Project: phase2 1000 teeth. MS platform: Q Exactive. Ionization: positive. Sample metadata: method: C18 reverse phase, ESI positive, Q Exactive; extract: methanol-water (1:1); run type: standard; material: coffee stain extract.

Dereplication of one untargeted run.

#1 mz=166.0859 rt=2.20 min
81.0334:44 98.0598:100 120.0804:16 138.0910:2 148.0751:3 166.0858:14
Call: Composition C9H12NO2+; not identified further.
Annotated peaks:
- m/z 166.0858 precursor
- m/z 120.0804 C8H10N+ (loss of CH2O2)
- m/z 98.0598 C5H8NO+ (loss of C4H4O)
- m/z 81.0334 C5H5O+ (loss of C4H7NO)

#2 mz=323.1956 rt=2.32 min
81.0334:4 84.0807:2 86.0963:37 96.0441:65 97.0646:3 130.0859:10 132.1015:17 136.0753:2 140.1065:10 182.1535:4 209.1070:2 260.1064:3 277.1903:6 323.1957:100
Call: Composition C17H27N2O4+; not identified further.
Annotated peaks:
- m/z 323.1957 precursor
- m/z 277.1903 C16H25N2O2+ (loss of CH2O2)
- m/z 182.1535 C11H20NO+ (loss of C6H7NO3)
- m/z 140.1065 C8H14NO+ (loss of C9H13NO3)
- m/z 132.1015 C6H14NO2+ (loss of C11H13NO2)
- m/z 130.0859 C6H12NO2+ (loss of C11H15NO2)
- m/z 97.0646 C6H9O+
- m/z 96.0441 C5H6NO+
- m/z 86.0963 C5H12N+
- m/z 81.0334 C5H5O+

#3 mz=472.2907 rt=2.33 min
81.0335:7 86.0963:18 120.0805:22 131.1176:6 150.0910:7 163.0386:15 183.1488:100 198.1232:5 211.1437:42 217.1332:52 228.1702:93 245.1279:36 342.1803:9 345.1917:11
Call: C25H38N5O4+; most likely C25H37N5O4 as [M+H]+. No structure assigned.
Annotated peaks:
- m/z 345.1917 C18H25N4O3+ (loss of C7H13NO)
- m/z 342.1803 C19H24N3O3+ (loss of C6H14N2O)
- m/z 245.1279 C14H17N2O2+
- m/z 228.1702 C11H22N3O2+
- m/z 217.1332 C13H17N2O+
- m/z 211.1437 C11H19N2O2+
- m/z 198.1232 C9H16N3O2+
- m/z 183.1488 C10H19N2O+
- m/z 163.0386 C9H7O3+
- m/z 150.0910 C9H12NO+
- m/z 131.1176 C6H15N2O+
- m/z 120.0805 C8H10N+
- m/z 86.0963 C5H12N+
- m/z 81.0335 C5H5O+

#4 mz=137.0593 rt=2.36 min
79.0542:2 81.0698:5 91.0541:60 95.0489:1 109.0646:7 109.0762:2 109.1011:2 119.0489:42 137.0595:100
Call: Composition C8H9O2+; not identified further.
Annotated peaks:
- m/z 137.0595 precursor
- m/z 119.0489 C8H7O+ (loss of H2O)
- m/z 109.0646 C7H9O+ (loss of CO)
- m/z 91.0541 C7H7+ (loss of CH2O2)
- m/z 81.0698 C6H9+ (loss of C2O2)

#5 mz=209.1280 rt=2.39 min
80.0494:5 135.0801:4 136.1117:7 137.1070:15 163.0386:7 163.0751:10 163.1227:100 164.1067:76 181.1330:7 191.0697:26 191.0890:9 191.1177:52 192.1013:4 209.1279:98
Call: Composition C11H17N2O2+; not identified further.
Annotated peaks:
- m/z 209.1279 precursor
- m/z 192.1013 C11H14NO2+ (loss of NH3)
- m/z 191.1177 C11H15N2O+ (loss of H2O)
- m/z 181.1330 C10H17N2O+ (loss of CO)
- m/z 164.1067 C10H14NO+ (loss of CH3NO)
- m/z 163.1227 C10H15N2+ (loss of CH2O2)
- m/z 163.0751 C10H11O2+ (loss of CH6N2)
- m/z 137.1070 C8H13N2+ (loss of C3H4O2)
- m/z 136.1117 C9H14N+ (loss of C2H3NO2)
- m/z 135.0801 C9H11O+ (loss of C2H6N2O)
- m/z 80.0494 C5H6N+ (loss of C6H11NO2)

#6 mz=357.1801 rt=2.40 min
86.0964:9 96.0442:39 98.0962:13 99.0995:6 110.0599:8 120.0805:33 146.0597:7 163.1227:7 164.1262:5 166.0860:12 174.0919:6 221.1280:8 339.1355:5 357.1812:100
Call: Tentative composition C20H25N2O4+.
Annotated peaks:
- m/z 357.1812 precursor
- m/z 221.1280 C12H17N2O2+ (loss of C8H8O2)
- m/z 174.0919 C11H12NO+ (loss of C9H13NO3)
- m/z 166.0860 C9H12NO2+ (loss of C11H13NO2)
- m/z 163.1227 C10H15N2+ (loss of C10H10O4)
- m/z 146.0597 C9H8NO+
- m/z 120.0805 C8H10N+
- m/z 110.0599 C6H8NO+
- m/z 98.0962 C6H12N+
- m/z 96.0442 C5H6NO+
- m/z 86.0964 C5H12N+

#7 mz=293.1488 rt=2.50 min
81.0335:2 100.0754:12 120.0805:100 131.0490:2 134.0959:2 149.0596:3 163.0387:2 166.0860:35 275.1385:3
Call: Level 3: related to the [M+H]+ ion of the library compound, CCC(=O)NC(Cc1ccccc1)C(=O)O, with +C3H5NO (+71.0371 Da). That gives C15H20N2O4 ([M+H]+).
Annotated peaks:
- m/z 166.0860 C9H12NO2+ (loss of C6H9NO2)
- m/z 149.0596 C9H9O2+ (loss of C6H12N2O2)
- m/z 131.0490 C9H7O+ (loss of C6H14N2O3)
- m/z 120.0805 C8H10N+ (loss of C7H11NO4)

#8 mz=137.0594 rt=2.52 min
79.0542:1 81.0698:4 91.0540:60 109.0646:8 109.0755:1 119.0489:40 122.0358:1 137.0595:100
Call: Composition C8H9O2+; not identified further.
Annotated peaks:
- m/z 137.0595 precursor
- m/z 119.0489 C8H7O+ (loss of H2O)
- m/z 109.0646 C7H9O+ (loss of CO)
- m/z 91.0540 C7H7+ (loss of CH2O2)
- m/z 81.0698 C6H9+ (loss of C2O2)

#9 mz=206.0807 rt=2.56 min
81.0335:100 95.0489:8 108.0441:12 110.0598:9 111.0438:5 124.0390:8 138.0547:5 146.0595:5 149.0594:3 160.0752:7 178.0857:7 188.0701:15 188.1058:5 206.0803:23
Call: C11H12NO3+; most likely C11H11NO3 as [M+H]+. No structure assigned.
Annotated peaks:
- m/z 206.0803 precursor
- m/z 188.0701 C11H10NO2+ (loss of H2O)
- m/z 178.0857 C10H12NO2+ (loss of CO)
- m/z 160.0752 C10H10NO+ (loss of CH2O2)
- m/z 146.0595 C9H8NO+ (loss of C2H4O2)
- m/z 138.0547 C7H8NO2+ (loss of C4H4O)
- m/z 124.0390 C6H6NO2+ (loss of C5H6O)
- m/z 111.0438 C6H7O2+ (loss of C5H5NO)
- m/z 110.0598 C6H8NO+ (loss of C5H4O2)
- m/z 108.0441 C6H6NO+ (loss of C5H6O2)
- m/z 95.0489 C6H7O+ (loss of C5H5NO2)
- m/z 81.0335 C5H5O+ (loss of C6H7NO2)

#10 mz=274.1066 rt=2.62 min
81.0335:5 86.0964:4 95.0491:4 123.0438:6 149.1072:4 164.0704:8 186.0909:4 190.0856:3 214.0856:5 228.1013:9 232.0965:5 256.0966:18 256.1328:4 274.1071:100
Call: Composition C15H16NO4+; not identified further.
Annotated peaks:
- m/z 274.1071 precursor
- m/z 256.0966 C15H14NO3+ (loss of H2O)
- m/z 232.0965 C13H14NO3+ (loss of C2H2O)
- m/z 228.1013 C14H14NO2+ (loss of CH2O2)
- m/z 214.0856 C13H12NO2+ (loss of C2H4O2)
- m/z 190.0856 C11H12NO2+ (loss of C4H4O2)
- m/z 186.0909 C12H12NO+ (loss of C3H4O3)
- m/z 164.0704 C9H10NO2+ (loss of C6H6O2)
- m/z 123.0438 C7H7O2+ (loss of C8H9NO2)
- m/z 95.0491 C6H7O+ (loss of C9H9NO3)
- m/z 81.0335 C5H5O+ (loss of C10H11NO3)

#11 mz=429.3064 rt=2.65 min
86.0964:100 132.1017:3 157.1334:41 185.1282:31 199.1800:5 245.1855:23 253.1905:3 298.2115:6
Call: C21H41N4O5+; most likely C21H40N4O5 as [M+H]+. No structure assigned.
Annotated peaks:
- m/z 298.2115 C15H28N3O3+ (loss of C6H13NO2)
- m/z 245.1855 C12H25N2O3+ (loss of C9H16N2O2)
- m/z 199.1800 C11H23N2O+
- m/z 185.1282 C9H17N2O2+
- m/z 157.1334 C8H17N2O+
- m/z 86.0964 C5H12N+

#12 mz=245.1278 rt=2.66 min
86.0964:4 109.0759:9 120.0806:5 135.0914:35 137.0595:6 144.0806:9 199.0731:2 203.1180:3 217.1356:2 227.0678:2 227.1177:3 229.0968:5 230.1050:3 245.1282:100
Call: Composition C14H17N2O2+; not identified further.
Annotated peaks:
- m/z 245.1282 precursor
- m/z 229.0968 C13H13N2O2+ (loss of CH4)
- m/z 227.1177 C14H15N2O+ (loss of H2O)
- m/z 203.1180 C12H15N2O+ (loss of C2H2O)
- m/z 144.0806 C10H10N+ (loss of C4H7NO2)
- m/z 137.0595 C8H9O2+ (loss of C6H8N2)
- m/z 135.0914 C8H11N2+ (loss of C6H6O2)
- m/z 120.0806 C8H10N+ (loss of C6H7NO2)
- m/z 109.0759 C6H9N2+ (loss of C8H8O2)
- m/z 86.0964 C5H12N+ (loss of C9H5NO2)

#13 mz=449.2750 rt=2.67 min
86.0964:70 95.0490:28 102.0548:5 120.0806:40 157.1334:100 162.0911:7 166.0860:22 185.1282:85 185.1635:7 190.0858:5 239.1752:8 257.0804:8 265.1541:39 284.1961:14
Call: C23H37N4O5+; most likely C23H36N4O5 as [M+H]+. No structure assigned.
Annotated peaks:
- m/z 284.1961 C14H26N3O3+ (loss of C9H11NO2)
- m/z 265.1541 C14H21N2O3+ (loss of C9H16N2O2)
- m/z 239.1752 C13H23N2O2+
- m/z 190.0858 C11H12NO2+
- m/z 185.1635 C10H21N2O+
- m/z 185.1282 C9H17N2O2+
- m/z 166.0860 C9H12NO2+
- m/z 162.0911 C10H12NO+
- m/z 157.1334 C8H17N2O+
- m/z 120.0806 C8H10N+
- m/z 102.0548 C4H8NO2+
- m/z 95.0490 C6H7O+
- m/z 86.0964 C5H12N+

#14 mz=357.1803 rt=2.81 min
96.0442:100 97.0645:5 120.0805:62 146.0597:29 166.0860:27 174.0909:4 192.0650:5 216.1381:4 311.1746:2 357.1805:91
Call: C20H25N2O4+; most likely C20H24N2O4 as [M+H]+. No structure assigned.
Annotated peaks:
- m/z 357.1805 precursor
- m/z 192.0650 C10H10NO3+ (loss of C10H15NO)
- m/z 166.0860 C9H12NO2+ (loss of C11H13NO2)
- m/z 146.0597 C9H8NO+
- m/z 120.0805 C8H10N+
- m/z 97.0645 C6H9O+
- m/z 96.0442 C5H6NO+

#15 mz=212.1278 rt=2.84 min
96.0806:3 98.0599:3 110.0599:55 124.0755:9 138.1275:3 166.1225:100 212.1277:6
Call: C11H18NO3+; most likely C11H17NO3 as [M+H]+. No structure assigned. Class: Carboxylic acids and derivatives.
Annotated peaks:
- m/z 212.1277 precursor
- m/z 166.1225 C10H16NO+ (loss of CH2O2)
- m/z 124.0755 C7H10NO+ (loss of C4H8O2)
- m/z 110.0599 C6H8NO+ (loss of C5H10O2)
Ranked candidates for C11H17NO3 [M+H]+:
- 41% 4-methyl-2-(pent-4-ynoylamino)pentanoic acid, C#CCCC(=O)NC(CC(C)C)C(=O)O
- 59% something else

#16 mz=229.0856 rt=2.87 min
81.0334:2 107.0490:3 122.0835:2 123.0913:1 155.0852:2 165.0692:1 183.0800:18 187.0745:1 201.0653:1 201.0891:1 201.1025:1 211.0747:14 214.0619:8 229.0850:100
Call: C14H13O3+; most likely C14H12O3 as [M+H]+. No structure assigned.
Annotated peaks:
- m/z 229.0850 precursor
- m/z 214.0619 C13H10O3+•
- m/z 211.0747 C14H11O2+ (loss of H2O)
- m/z 187.0745 C12H11O2+ (loss of C2H2O)
- m/z 183.0800 C13H11O+ (loss of CH2O2)
- m/z 165.0692 C13H9+ (loss of CH2O2 + H2O)
- m/z 155.0852 C12H11+ (loss of C2H2O3)
- m/z 107.0490 C7H7O+ (loss of C7H6O2)
- m/z 81.0334 C5H5O+ (loss of C9H8O2)

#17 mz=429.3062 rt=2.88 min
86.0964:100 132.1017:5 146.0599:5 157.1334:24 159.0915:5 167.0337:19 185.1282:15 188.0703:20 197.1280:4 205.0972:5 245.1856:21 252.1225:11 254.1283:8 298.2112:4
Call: C21H41N4O5+; most likely C21H40N4O5 as [M+H]+. No structure assigned.
Annotated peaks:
- m/z 298.2112 C15H28N3O3+ (loss of C6H13NO2)
- m/z 245.1856 C12H25N2O3+ (loss of C9H16N2O2)
- m/z 205.0972 C11H13N2O2+
- m/z 197.1280 C10H17N2O2+
- m/z 188.0703 C11H10NO2+
- m/z 185.1282 C9H17N2O2+
- m/z 167.0337 C8H7O4+
- m/z 159.0915 C10H11N2+
- m/z 157.1334 C8H17N2O+
- m/z 146.0599 C9H8NO+
- m/z 132.1017 C6H14NO2+
- m/z 86.0964 C5H12N+
Ranked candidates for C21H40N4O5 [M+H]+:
- 9% CC(C)CC(NC(=O)C(CC(C)C)NC(=O)C(CC(C)C)NC(=O)C(C)N)C(=O)O (in silico)
- 3% CCC(C)C(NC(=O)C(CC(C)C)NC(=O)C(CC(C)C)NC(=O)C(C)N)C(=O)O (in silico)
- 88% something else

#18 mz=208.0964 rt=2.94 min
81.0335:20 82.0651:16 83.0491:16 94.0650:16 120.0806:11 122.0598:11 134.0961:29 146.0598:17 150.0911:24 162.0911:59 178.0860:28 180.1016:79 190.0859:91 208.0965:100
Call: Composition C11H14NO3+; not identified further.
Annotated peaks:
- m/z 208.0965 precursor
- m/z 190.0859 C11H12NO2+ (loss of H2O)
- m/z 180.1016 C10H14NO2+ (loss of CO)
- m/z 178.0860 C10H12NO2+ (loss of CH2O)
- m/z 162.0911 C10H12NO+ (loss of CH2O2)
- m/z 150.0911 C9H12NO+ (loss of C2H2O2)
- m/z 146.0598 C9H8NO+ (loss of C2H6O2)
- m/z 134.0961 C9H12N+ (loss of C2H2O3)
- m/z 122.0598 C7H8NO+ (loss of C4H6O2)
- m/z 120.0806 C8H10N+ (loss of C3H4O3)
- m/z 94.0650 C6H8N+ (loss of C5H6O3)
- m/z 83.0491 C5H7O+ (loss of C6H7NO2)
- m/z 82.0651 C5H8N+ (loss of C6H6O3)
- m/z 81.0335 C5H5O+ (loss of C6H9NO2)

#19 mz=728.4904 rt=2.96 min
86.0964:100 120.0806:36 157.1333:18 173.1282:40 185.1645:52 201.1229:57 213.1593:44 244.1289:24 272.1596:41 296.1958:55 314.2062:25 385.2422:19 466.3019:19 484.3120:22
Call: C35H66N7O9+; most likely C35H65N7O9 as [M+H]+. No structure assigned.
Annotated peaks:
- m/z 484.3120 C23H42N5O6+
- m/z 385.2422 C17H37O9+
- m/z 314.2062 C15H28N3O4+
- m/z 296.1958 C15H26N3O3+
- m/z 272.1596 C12H22N3O4+
- m/z 244.1289 C10H18N3O4+
- m/z 213.1593 C11H21N2O2+
- m/z 201.1229 C9H17N2O3+
- m/z 185.1645 C10H21N2O+
- m/z 173.1282 C8H17N2O2+
- m/z 157.1333 C8H17N2O+
- m/z 120.0806 C8H10N+
- m/z 86.0964 C5H12N+

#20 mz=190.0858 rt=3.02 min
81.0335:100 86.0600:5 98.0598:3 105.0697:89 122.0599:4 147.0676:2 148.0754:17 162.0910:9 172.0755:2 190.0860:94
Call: Composition C11H12NO2+; not identified further.
Annotated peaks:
- m/z 190.0860 precursor
- m/z 162.0910 C10H12NO+ (loss of CO)
- m/z 148.0754 C9H10NO+ (loss of C2H2O)
- m/z 105.0697 C8H9+ (loss of C3H3NO2)
- m/z 86.0600 C4H8NO+ (loss of C7H4O)
- m/z 81.0335 C5H5O+ (loss of C6H7NO)

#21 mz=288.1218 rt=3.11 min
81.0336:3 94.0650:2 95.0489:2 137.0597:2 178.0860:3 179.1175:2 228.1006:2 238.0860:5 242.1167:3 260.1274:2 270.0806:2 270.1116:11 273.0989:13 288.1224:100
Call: Composition C16H18NO4+; not identified further.
Annotated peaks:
- m/z 288.1224 precursor
- m/z 273.0989 C15H15NO4+•
- m/z 270.1116 C16H16NO3+ (loss of H2O)
- m/z 260.1274 C15H18NO3+ (loss of CO)
- m/z 242.1167 C15H16NO2+ (loss of CH2O2)
- m/z 238.0860 C15H12NO2+ (loss of CH6O2)
- m/z 228.1006 C14H14NO2+ (loss of C2H4O2)
- m/z 178.0860 C10H12NO2+ (loss of C6H6O2)
- m/z 137.0597 C8H9O2+ (loss of C8H9NO2)
- m/z 95.0489 C6H7O+ (loss of C10H11NO3)
- m/z 94.0650 C6H8N+ (loss of C10H10O4)
- m/z 81.0336 C5H5O+

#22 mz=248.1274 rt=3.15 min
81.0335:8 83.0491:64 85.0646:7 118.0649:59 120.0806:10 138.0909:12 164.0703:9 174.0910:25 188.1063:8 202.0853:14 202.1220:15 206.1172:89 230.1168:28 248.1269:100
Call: C14H18NO3+; most likely C14H17NO3 as [M+H]+. No structure assigned.
Annotated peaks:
- m/z 248.1269 precursor
- m/z 230.1168 C14H16NO2+ (loss of H2O)
- m/z 206.1172 C12H16NO2+ (loss of C2H2O)
- m/z 202.1220 C13H16NO+ (loss of CH2O2)
- m/z 202.0853 C12H12NO2+ (loss of C2H6O)
- m/z 188.1063 C12H14NO+ (loss of C2H4O2)
- m/z 174.0910 C11H12NO+ (loss of C3H6O2)
- m/z 164.0703 C9H10NO2+ (loss of C5H8O)
- m/z 138.0909 C8H12NO+ (loss of C6H6O2)
- m/z 120.0806 C8H10N+ (loss of C6H8O3)
- m/z 118.0649 C8H8N+ (loss of C6H10O3)
- m/z 85.0646 C5H9O+ (loss of C9H9NO2)
- m/z 83.0491 C5H7O+ (loss of C9H11NO2)
- m/z 81.0335 C5H5O+ (loss of C9H13NO2)

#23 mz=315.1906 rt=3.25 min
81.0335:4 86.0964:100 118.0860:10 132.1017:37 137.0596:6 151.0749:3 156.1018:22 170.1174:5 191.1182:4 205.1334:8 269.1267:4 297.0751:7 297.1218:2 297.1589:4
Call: C15H27N2O5+; most likely C15H26N2O5 as [M+H]+. No structure assigned. Class: Carboxylic acids and derivatives.
Annotated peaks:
- m/z 205.1334 C12H17N2O+ (loss of C3H10O4)
- m/z 170.1174 C9H16NO2+ (loss of C6H11NO3)
- m/z 156.1018 C8H14NO2+ (loss of C7H13NO3)
- m/z 137.0596 C8H9O2+ (loss of C7H18N2O3)
- m/z 132.1017 C6H14NO2+ (loss of C9H13NO3)
- m/z 118.0860 C5H12NO2+ (loss of C10H15NO3)
- m/z 86.0964 C5H12N+
- m/z 81.0335 C5H5O+

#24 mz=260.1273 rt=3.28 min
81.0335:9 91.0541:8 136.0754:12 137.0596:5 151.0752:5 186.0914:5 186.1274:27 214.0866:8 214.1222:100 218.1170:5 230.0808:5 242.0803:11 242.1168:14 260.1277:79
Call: C15H18NO3+; most likely C15H17NO3 as [M+H]+. No structure assigned.
Annotated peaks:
- m/z 260.1277 precursor
- m/z 242.1168 C15H16NO2+ (loss of H2O)
- m/z 230.0808 C13H12NO3+ (loss of C2H6)
- m/z 218.1170 C13H16NO2+ (loss of C2H2O)
- m/z 214.1222 C14H16NO+ (loss of CH2O2)
- m/z 214.0866 C13H12NO2+ (loss of C2H6O)
- m/z 186.1274 C13H16N+ (loss of C2H2O3)
- m/z 186.0914 C12H12NO+ (loss of C3H6O2)
- m/z 151.0752 C9H11O2+ (loss of C6H7NO)
- m/z 137.0596 C8H9O2+ (loss of C7H9NO)
- m/z 136.0754 C8H10NO+ (loss of C7H8O2)
- m/z 91.0541 C7H7+ (loss of C8H11NO3)
- m/z 81.0335 C5H5O+ (loss of C10H13NO2)

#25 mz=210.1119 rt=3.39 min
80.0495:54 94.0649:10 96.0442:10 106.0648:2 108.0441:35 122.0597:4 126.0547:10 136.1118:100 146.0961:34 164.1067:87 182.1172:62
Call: C11H16NO3+; most likely C11H15NO3 as [M+H]+. No structure assigned.
Annotated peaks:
- m/z 182.1172 C10H16NO2+ (loss of CO)
- m/z 164.1067 C10H14NO+ (loss of CH2O2)
- m/z 146.0961 C10H12N+ (loss of CH2O2 + H2O)
- m/z 136.1118 C9H14N+ (loss of C2H2O3)
- m/z 126.0547 C6H8NO2+ (loss of C5H8O)
- m/z 122.0597 C7H8NO+ (loss of C4H8O2)
- m/z 108.0441 C6H6NO+ (loss of C5H10O2)
- m/z 96.0442 C5H6NO+ (loss of C6H10O2)
- m/z 94.0649 C6H8N+ (loss of C5H8O3)
- m/z 80.0495 C5H6N+ (loss of C6H10O3)
Ranked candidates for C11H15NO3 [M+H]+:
- 24% 2-(2-formylpyrrol-1-yl)-4-methylpentanoic acid, CC(C)CC(C(=O)O)n1cccc1C=O
- 15% 2-(2-formylpyrrol-1-yl)-3-methylpentanoic acid, CCC(C)C(C(=O)O)n1cccc1C=O
- 5% 6-(5-formyl-1H-pyrrol-2-yl)hexanoic acid, O=Cc1ccc(CCCCCC(=O)O)[nH]1
- 56% something else

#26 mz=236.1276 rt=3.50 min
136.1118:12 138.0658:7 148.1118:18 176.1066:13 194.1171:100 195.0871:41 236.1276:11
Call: C13H18NO3+; most likely C13H17NO3 as [M+H]+. No structure assigned.
Annotated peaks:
- m/z 236.1276 precursor
- m/z 194.1171 C11H16NO2+ (loss of C2H2O)
- m/z 176.1066 C11H14NO+ (loss of C2H4O2)
- m/z 148.1118 C10H14N+ (loss of C3H4O3)
- m/z 136.1118 C9H14N+ (loss of C4H4O3)

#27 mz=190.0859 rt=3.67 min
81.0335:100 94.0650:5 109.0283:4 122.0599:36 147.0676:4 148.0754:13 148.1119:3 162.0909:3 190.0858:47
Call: Composition C11H12NO2+; not identified further.
Annotated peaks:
- m/z 190.0858 precursor
- m/z 148.0754 C9H10NO+ (loss of C2H2O)
- m/z 122.0599 C7H8NO+ (loss of C4H4O)
- m/z 109.0283 C6H5O2+ (loss of C5H7N)
- m/z 94.0650 C6H8N+ (loss of C5H4O2)
- m/z 81.0335 C5H5O+ (loss of C6H7NO)

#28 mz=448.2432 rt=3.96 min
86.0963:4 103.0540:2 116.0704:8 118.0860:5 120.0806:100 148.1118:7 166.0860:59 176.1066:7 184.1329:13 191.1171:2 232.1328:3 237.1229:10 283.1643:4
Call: C23H34N3O6+; most likely C23H33N3O6 as [M+H]+. No structure assigned. Class: Carboxylic acids and derivatives.
Annotated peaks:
- m/z 283.1643 C14H23N2O4+ (loss of C9H11NO2)
- m/z 237.1229 C12H17N2O3+
- m/z 184.1329 C10H18NO2+
- m/z 176.1066 C11H14NO+
- m/z 166.0860 C9H12NO2+
- m/z 148.1118 C10H14N+
- m/z 120.0806 C8H10N+
- m/z 118.0860 C5H12NO2+
- m/z 116.0704 C5H10NO2+
- m/z 86.0963 C5H12N+

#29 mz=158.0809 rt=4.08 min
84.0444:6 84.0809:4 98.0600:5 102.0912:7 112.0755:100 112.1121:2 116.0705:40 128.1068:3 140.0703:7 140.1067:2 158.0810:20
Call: N-acetylproline, CC(=O)N1CCCC1C(=O)O; C7H11NO3, [M+H]+. No standard was run.
Annotated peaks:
- m/z 158.0810 precursor
- m/z 140.0703 C7H10NO2+ (loss of H2O)
- m/z 116.0705 C5H10NO2+ (loss of C2H2O)
- m/z 112.0755 C6H10NO+ (loss of CH2O2)
- m/z 102.0912 C5H12NO+ (loss of C2O2)
- m/z 98.0600 C5H8NO+ (loss of C2H4O2)
- m/z 84.0444 C4H6NO+ (loss of C3H6O2)
Ranked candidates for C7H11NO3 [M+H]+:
- 91% N-acetylproline, CC(=O)N1CCCC1C(=O)O
- 9% something else

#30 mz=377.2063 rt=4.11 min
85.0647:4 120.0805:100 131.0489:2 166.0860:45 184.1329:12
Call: C20H29N2O5+; most likely C20H28N2O5 as [M+H]+. No structure assigned.
Annotated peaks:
- m/z 184.1329 C10H18NO2+ (loss of C10H11NO3)
- m/z 166.0860 C9H12NO2+
- m/z 120.0805 C8H10N+
